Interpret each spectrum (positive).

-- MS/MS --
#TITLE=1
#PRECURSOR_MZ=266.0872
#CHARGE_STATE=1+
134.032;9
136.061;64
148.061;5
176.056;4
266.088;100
Composition C10H12N5O4+; not identified further. Estimated probability 1.00. Retention time: 3.3 min.
Peak formulas, by exact mass: 136.061 = C5H6N5+ (loss of C5H6O4) | 148.061 = C6H6N5+ (loss of C4H6O4) | 176.056 = C7H6N5O+ (loss of C3H6O3) | 266.088 = C10H12N5O4+ precursor

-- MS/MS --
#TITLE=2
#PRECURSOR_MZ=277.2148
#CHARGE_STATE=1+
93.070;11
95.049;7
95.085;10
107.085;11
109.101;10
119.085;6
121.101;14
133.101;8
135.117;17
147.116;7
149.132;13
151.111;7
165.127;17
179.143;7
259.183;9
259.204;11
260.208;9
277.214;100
C18H30O3, [M+H-H2O]+: FA 18:3;O or an isomer (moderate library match). Class: fatty acid. Retention time: 4.7 min.
Peak formulas, by exact mass: 93.070 = C7H9+ (loss of C11H20O2) | 95.085 = C7H11+ (loss of C11H18O2) | 107.085 = C8H11+ (loss of C10H18O2) | 109.101 = C8H13+ (loss of C10H16O2) | 119.085 = C9H11+ (loss of C9H18O2) | 121.101 = C9H13+ (loss of C9H16O2) | 133.101 = C10H13+ (loss of C8H16O2) | 135.117 = C10H15+ (loss of C8H14O2) | 147.116 = C11H15+ (loss of C7H14O2) | 149.132 = C11H17+ (loss of C7H12O2) | 259.204 = C18H27O+ (loss of H2O) | 277.214 = C18H29O2+ precursor

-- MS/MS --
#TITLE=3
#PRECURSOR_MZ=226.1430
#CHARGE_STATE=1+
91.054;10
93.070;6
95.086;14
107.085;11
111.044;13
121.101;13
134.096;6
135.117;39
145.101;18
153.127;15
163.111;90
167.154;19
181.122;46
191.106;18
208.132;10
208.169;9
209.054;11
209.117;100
Composition C12H20NO3+; not identified further. Estimated probability 1.00. Retention time: 4.4 min.
Peak formulas, by exact mass: 91.054 = C7H7+ (loss of C5H13NO3) | 93.070 = C7H9+ (loss of C5H11NO3) | 95.086 = C7H11+ (loss of C5H9NO3) | 107.085 = C8H11+ (loss of C4H9NO3) | 111.044 = C6H7O2+ (loss of C6H13NO) | 121.101 = C9H13+ (loss of C3H7NO3) | 134.096 = C9H12N+ (loss of C3H8O3) | 135.117 = C10H15+ (loss of C2H5NO3) | 145.101 = C11H13+ (loss of CH7NO3) | 153.127 = C10H17O+ (loss of C2H3NO2) | 163.111 = C11H15O+ (loss of CH5NO2) | 181.122 = C11H17O2+ (loss of CH3NO) | 191.106 = C12H15O2+ (loss of H2O + NH3) | 209.117 = C12H17O3+ (loss of NH3)

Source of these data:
Sample origin: Mus musculus
MS platform: LTQ Orbitrap Velos
Time: 6 days
Treatment: West Nile virus E218A mutant
Extract: MPLEx chloroform/methanol, lipid phase
Material: brain cortex
Method: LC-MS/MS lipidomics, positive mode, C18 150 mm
Strain: C57BL/6J
Data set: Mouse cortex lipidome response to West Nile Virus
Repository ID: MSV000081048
